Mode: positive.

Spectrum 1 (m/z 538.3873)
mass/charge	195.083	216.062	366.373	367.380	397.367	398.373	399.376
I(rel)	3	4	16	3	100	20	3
lysophosphatidylethanolamine; LPE 22:0; C27H56NO7P; [M+H]+. Eluted at 8.9 min.
Peaks:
  397.367: C25H49O3+
  366.373: C24H48NO+

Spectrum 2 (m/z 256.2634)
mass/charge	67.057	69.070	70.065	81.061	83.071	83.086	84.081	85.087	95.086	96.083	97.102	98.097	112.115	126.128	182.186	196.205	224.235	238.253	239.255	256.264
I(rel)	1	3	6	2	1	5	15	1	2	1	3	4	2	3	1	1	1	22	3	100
Likely formula C16H33NO ([M+H]+, ion C16H34NO+). Confidence 0.97. Eluted at 9.2 min.
Peaks:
  256.264: precursor
  238.253: C16H32N+
  196.205: C13H26N+
  126.128: C8H16N+
  98.097: C6H12N+
  97.102: C7H13+
  95.086: C7H11+
  84.081: C5H10N+
  83.086: C6H11+
  70.065: C4H8N+
  69.070: C5H9+

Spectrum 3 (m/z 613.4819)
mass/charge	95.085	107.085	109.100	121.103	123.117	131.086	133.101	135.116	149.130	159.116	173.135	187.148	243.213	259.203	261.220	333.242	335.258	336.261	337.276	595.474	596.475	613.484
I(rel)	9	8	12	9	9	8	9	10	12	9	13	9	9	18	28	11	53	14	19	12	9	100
Likely formula C39H64O5 ([M+H]+, ion C39H65O5+). Class: Glycerolipids. Confidence 0.94. Eluted at 9.2 min.
Peaks:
  613.484: precursor
  335.258: C21H35O3+
  333.242: C21H33O3+
  261.220: C18H29O+
  187.148: C14H19+
  159.116: C12H15+
  135.116: C10H15+
  133.101: C10H13+
  131.086: C10H11+
  123.117: C9H15+
  107.085: C8H11+
  95.085: C7H11+

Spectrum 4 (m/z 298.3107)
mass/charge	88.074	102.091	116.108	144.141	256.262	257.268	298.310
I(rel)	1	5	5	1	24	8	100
Likely formula C19H39NO ([M+H]+, ion C19H40NO+). Class: Fatty Acyls. Confidence 0.91. Eluted at 9.3 min.
Peaks:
  298.310: precursor
  256.262: C16H34NO+
  116.108: C6H14NO+
  102.091: C5H12NO+

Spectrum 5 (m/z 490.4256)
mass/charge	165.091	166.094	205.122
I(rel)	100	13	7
The ion is C31H56NO3+. Confidence 0.96. Eluted at 9.3 min.
Peaks:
  205.122: C13H17O2+
  165.091: C10H13O2+

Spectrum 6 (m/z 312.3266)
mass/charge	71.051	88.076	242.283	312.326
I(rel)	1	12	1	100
Likely formula C20H41NO ([M+H]+, ion C20H42NO+). Confidence 0.99. Eluted at 9.4 min.
Peaks:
  312.326: precursor
  88.076: C4H10NO+
Ranked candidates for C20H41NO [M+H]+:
  N-hexadecylbutanamide, CCCCCCCCCCCCCCCCNC(=O)CCC: 0.21
  N-hexadecyl-2-methylpropanamide, CCCCCCCCCCCCCCCCNC(=O)C(C)C: 0.03
  none of these: 0.76

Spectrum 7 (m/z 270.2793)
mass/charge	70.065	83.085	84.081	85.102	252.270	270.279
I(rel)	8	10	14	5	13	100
Likely formula C17H35NO ([M+H]+, ion C17H36NO+). Confidence 0.94. Eluted at 9.5 min.
Peaks:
  270.279: precursor
  85.102: C6H13+
  84.081: C5H10N+
  83.085: C6H11+
  70.065: C4H8N+
Ranked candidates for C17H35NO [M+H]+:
  1-aminoheptadec-3-en-2-ol, CCCCCCCCCCCCCC=CC(O)CN: 0.07
  N,N-dimethylpentadec-1-en-1-amine oxide, CCCCCCCCCCCCCC=C[N+](C)(C)[O-]: 0.06
  3-(tetradec-1-enylamino)propan-1-ol, CCCCCCCCCCCCC=CNCCCO: 0.03
  none of these: 0.84

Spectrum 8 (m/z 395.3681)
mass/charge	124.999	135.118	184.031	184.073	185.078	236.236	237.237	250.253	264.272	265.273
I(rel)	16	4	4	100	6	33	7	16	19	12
Unassigned. Eluted at 9.5 min.

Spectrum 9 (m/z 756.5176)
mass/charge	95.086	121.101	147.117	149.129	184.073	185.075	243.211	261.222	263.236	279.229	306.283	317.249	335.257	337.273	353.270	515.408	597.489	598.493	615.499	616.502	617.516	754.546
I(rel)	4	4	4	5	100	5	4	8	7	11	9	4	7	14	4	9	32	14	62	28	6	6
The ion is C41H75NO9P+. Confidence 1.00. Eluted at 9.6 min.
Peaks:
  617.516: C39H69O5+
  615.499: C39H67O5+
  597.489: C39H65O4+
  515.408: C33H55O4+
  337.273: C21H37O3+
  335.257: C21H35O3+
  263.236: C18H31O+
  261.222: C18H29O+
  184.073: C5H15NO4P+
  147.117: C11H15+
  121.101: C9H13+
  95.086: C7H11+

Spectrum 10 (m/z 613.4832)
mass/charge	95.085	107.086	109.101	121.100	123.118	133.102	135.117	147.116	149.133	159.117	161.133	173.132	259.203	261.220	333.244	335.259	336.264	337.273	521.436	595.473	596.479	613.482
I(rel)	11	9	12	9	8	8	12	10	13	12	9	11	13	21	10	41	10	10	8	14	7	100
Likely formula C39H64O5 ([M+H]+, ion C39H65O5+). Class: Glycerolipids. Confidence 0.94. Eluted at 9.6 min.
Peaks:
  613.482: precursor
  596.479: C39H64O4+•
  595.473: C39H63O4+
  521.436: C36H57O2+
  337.273: C21H37O3+
  335.259: C21H35O3+
  261.220: C18H29O+
  173.132: C13H17+
  161.133: C12H17+
  159.117: C12H15+
  149.133: C11H17+
  147.116: C11H15+
  135.117: C10H15+
  109.101: C8H13+
  107.086: C8H11+
  95.085: C7H11+

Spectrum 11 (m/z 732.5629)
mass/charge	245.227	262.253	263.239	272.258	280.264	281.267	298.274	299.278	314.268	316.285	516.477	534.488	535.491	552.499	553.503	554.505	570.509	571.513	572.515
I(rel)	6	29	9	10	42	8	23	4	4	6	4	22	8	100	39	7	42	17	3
Likely formula C40H77NO10 ([M+H]+, ion C40H78NO10+). Confidence 0.99. Eluted at 9.6 min.
Peaks:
  570.509: C34H68NO5+
  552.499: C34H66NO4+
  534.488: C34H64NO3+
  316.285: C18H38NO3+
  298.274: C18H36NO2+
  280.264: C18H34NO+
  272.258: C16H34NO2+
  262.253: C18H32N+
  245.227: C18H29+

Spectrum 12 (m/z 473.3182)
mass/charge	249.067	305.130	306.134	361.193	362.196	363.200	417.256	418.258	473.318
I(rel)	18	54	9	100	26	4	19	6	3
Likely formula C29H45O3P ([M+H]+, ion C29H46O3P+). Class: Benzene and substituted derivatives. Confidence 0.94. Eluted at 9.8 min.
Peaks:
  473.318: precursor
  417.256: C25H38O3P+
  361.193: C21H30O3P+
  305.130: C17H22O3P+
  249.067: C13H14O3P+
Ranked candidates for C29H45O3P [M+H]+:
  CC(C)(C)c1ccc(OP(C)(=O)Oc2ccc(C(C)(C)C)cc2C(C)(C)C)c(C(C)(C)C)c1: 0.25
  bis(2,4-ditert-butylphenyl) methyl phosphite, COP(Oc1ccc(C(C)(C)C)cc1C(C)(C)C)Oc1ccc(C(C)(C)C)cc1C(C)(C)C: 0.14
  Cc1cc(C(C)(C)C)c(OP(O)Oc2ccc(C(C)(C)C)cc2C(C)(C)C)c(C(C)(C)C)c1: 0.11
  none of these: 0.50

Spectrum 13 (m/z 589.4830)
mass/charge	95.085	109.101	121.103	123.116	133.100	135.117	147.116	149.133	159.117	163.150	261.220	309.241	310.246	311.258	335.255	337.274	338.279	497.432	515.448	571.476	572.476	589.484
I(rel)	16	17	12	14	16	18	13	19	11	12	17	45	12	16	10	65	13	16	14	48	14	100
Likely formula C37H64O5 ([M+H]+, ion C37H65O5+). Class: Glycerolipids. Confidence 0.98. Eluted at 9.8 min.
Peaks:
  589.484: precursor
  572.476: C37H64O4+•
  497.432: C34H57O2+
  337.274: C21H37O3+
  311.258: C19H35O3+
  309.241: C19H33O3+
  261.220: C18H29O+
  159.117: C12H15+
  149.133: C11H17+
  147.116: C11H15+
  135.117: C10H15+
  133.100: C10H13+
  123.116: C9H15+
  109.101: C8H13+
  95.085: C7H11+

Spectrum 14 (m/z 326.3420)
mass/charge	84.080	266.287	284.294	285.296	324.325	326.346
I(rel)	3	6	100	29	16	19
Likely formula C21H43NO ([M+H]+, ion C21H44NO+). Class: Fatty Acyls. Confidence 0.97. Eluted at 9.8 min.
Peaks:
  284.294: C18H38NO+
Ranked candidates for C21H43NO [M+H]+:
  N-propan-2-yloctadecanamide, CCCCCCCCCCCCCCCCCC(=O)NC(C)C: 0.33
  16-methyl-N-propan-2-ylheptadecanamide, CC(C)CCCCCCCCCCCCCCC(=O)NC(C)C: 0.03
  none of these: 0.64

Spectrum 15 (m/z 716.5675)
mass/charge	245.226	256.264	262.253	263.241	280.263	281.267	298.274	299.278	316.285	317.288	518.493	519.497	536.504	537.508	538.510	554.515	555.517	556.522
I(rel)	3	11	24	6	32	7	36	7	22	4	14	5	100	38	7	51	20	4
Likely formula C40H77NO9 ([M+H]+, ion C40H78NO9+). Class: Fatty Acyls. Confidence 0.99. Eluted at 9.9 min.
Peaks:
  554.515: C34H68NO4+
  536.504: C34H66NO3+
  518.493: C34H64NO2+
  316.285: C18H38NO3+
  298.274: C18H36NO2+
  280.263: C18H34NO+
  262.253: C18H32N+
  256.264: C16H34NO+

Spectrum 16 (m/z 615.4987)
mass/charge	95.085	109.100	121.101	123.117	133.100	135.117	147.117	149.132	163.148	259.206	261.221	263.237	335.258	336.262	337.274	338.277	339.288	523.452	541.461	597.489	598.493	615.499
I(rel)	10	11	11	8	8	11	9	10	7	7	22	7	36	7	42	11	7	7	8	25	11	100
Tentative composition C39H67O5+. Eluted at 9.9 min.
Peaks:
  615.499: precursor
  597.489: C39H65O4+
  541.461: C36H61O3+
  523.452: C36H59O2+
  339.288: C21H39O3+
  337.274: C21H37O3+
  335.258: C21H35O3+
  263.237: C18H31O+
  261.221: C18H29O+
  259.206: C18H27O+
  163.148: C12H19+
  149.132: C11H17+
  147.117: C11H15+
  135.117: C10H15+
  133.100: C10H13+
  123.117: C9H15+
  121.101: C9H13+
  109.100: C8H13+
  95.085: C7H11+

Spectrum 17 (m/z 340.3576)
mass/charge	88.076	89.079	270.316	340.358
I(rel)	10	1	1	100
The ion is C22H46NO+. Confidence 0.99. Eluted at 10.0 min.
Peaks:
  340.358: precursor
  88.076: C4H10NO+
Ranked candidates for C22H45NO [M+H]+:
  Docosanamide, CCCCCCCCCCCCCCCCCCCCCC(N)=O: 0.05
  N-octadecylbutanamide, CCCCCCCCCCCCCCCCCCNC(=O)CCC: 0.03
  4-(16-methylheptadecyl)morpholine, CC(C)CCCCCCCCCCCCCCCN1CCOCC1: 0.03
  none of these: 0.89

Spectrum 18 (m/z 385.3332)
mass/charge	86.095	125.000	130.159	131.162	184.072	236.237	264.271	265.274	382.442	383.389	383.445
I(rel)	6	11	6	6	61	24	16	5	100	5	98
Unassigned. Eluted at 10.0 min.

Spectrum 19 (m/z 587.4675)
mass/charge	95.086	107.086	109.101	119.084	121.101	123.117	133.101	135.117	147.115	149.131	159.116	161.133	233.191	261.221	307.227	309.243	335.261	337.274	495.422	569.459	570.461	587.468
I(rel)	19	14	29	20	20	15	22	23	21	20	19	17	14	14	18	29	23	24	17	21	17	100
The ion is C37H63O5+. Confidence 0.98. Eluted at 10.1 min.
Peaks:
  587.468: precursor
  570.461: C37H62O4+•
  337.274: C21H37O3+
  309.243: C19H33O3+
  307.227: C19H31O3+
  261.221: C18H29O+
  233.191: C16H25O+
  161.133: C12H17+
  159.116: C12H15+
  135.117: C10H15+
  133.101: C10H13+
  123.117: C9H15+
  121.101: C9H13+
  109.101: C8H13+
  107.086: C8H11+
  95.086: C7H11+

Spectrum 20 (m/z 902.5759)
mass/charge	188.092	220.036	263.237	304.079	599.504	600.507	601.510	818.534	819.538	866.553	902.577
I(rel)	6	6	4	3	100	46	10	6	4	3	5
The ion is C47H85NO13P+. Class: Glycerophospholipids. Confidence 0.98. Eluted at 10.2 min.
Peaks:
  902.577: precursor
  818.534: C46H77NO9P+
  599.504: C39H67O4+
  263.237: C18H31O+
  220.036: C7H11NO5P+
  188.092: C8H14NO4+

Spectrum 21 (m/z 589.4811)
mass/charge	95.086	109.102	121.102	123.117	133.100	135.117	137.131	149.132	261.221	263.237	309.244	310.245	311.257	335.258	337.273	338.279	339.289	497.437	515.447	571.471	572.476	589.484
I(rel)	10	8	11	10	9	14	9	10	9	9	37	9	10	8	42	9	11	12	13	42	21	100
Likely formula C37H64O5 ([M+H]+, ion C37H65O5+). Class: Glycerolipids. Confidence 0.99. Eluted at 10.4 min.
Peaks:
  589.484: precursor
  571.471: C37H63O4+
  515.447: C34H59O3+
  497.437: C34H57O2+
  339.289: C21H39O3+
  337.273: C21H37O3+
  335.258: C21H35O3+
  311.257: C19H35O3+
  263.237: C18H31O+
  261.221: C18H29O+
  149.132: C11H17+
  135.117: C10H15+
  133.100: C10H13+
  123.117: C9H15+
  121.102: C9H13+
  95.086: C7H11+

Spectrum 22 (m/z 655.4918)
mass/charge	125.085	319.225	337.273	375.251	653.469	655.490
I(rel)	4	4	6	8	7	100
Unassigned. Eluted at 10.4 min.

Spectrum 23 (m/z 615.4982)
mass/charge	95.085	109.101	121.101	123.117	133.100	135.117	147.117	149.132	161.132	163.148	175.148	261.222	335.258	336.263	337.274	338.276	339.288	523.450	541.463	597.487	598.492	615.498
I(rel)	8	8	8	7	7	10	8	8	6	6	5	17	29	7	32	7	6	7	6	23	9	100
The ion is C39H67O5+. Class: Glycerolipids. Confidence 1.00. Eluted at 10.5 min.
Peaks:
  615.498: precursor
  597.487: C39H65O4+
  541.463: C36H61O3+
  523.450: C36H59O2+
  339.288: C21H39O3+
  337.274: C21H37O3+
  335.258: C21H35O3+
  261.222: C18H29O+
  175.148: C13H19+
  163.148: C12H19+
  161.132: C12H17+
  149.132: C11H17+
  147.117: C11H15+
  135.117: C10H15+
  133.100: C10H13+
  123.117: C9H15+
  121.101: C9H13+
  109.101: C8H13+
  95.085: C7H11+

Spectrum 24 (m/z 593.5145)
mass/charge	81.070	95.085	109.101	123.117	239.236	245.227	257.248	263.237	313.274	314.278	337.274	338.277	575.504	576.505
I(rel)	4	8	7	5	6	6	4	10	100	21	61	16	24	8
Likely formula C37H68O5 ([M+H]+, ion C37H69O5+). Class: Glycerolipids. Confidence 1.00. Eluted at 10.6 min.
Peaks:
  575.504: C37H67O4+
  337.274: C21H37O3+
  313.274: C19H37O3+
  263.237: C18H31O+
  239.236: C16H31O+
  123.117: C9H15+
  109.101: C8H13+
  95.085: C7H11+

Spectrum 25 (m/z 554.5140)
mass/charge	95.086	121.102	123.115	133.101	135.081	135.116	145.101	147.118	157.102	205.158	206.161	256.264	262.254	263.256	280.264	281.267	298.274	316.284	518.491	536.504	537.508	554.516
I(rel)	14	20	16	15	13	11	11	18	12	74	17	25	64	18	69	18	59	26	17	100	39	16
The ion is C34H68NO4+. Confidence 1.00. Eluted at 10.6 min.
Peaks:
  554.516: precursor
  536.504: C34H66NO3+
  518.491: C34H64NO2+
  316.284: C18H38NO3+
  298.274: C18H36NO2+
  280.264: C18H34NO+
  256.264: C16H34NO+
  205.158: C14H21O+
  157.102: C12H13+
  145.101: C11H13+
  135.116: C10H15+
  135.081: C9H11O+
  133.101: C10H13+
  121.102: C9H13+
  95.086: C7H11+

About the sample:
Source given for the study: food metagenome
Acquired on: maXis
Sample metadata: extract: ethanol; method: C18 RP-UHPLC, positive mode, maXis Impact; material: Carrot_juice
Project: GFOP - Food - Plate8 normalLQ
Keywords: Global FoodOmics, GFOP, food, beverage, liquid, metabolome
Accession: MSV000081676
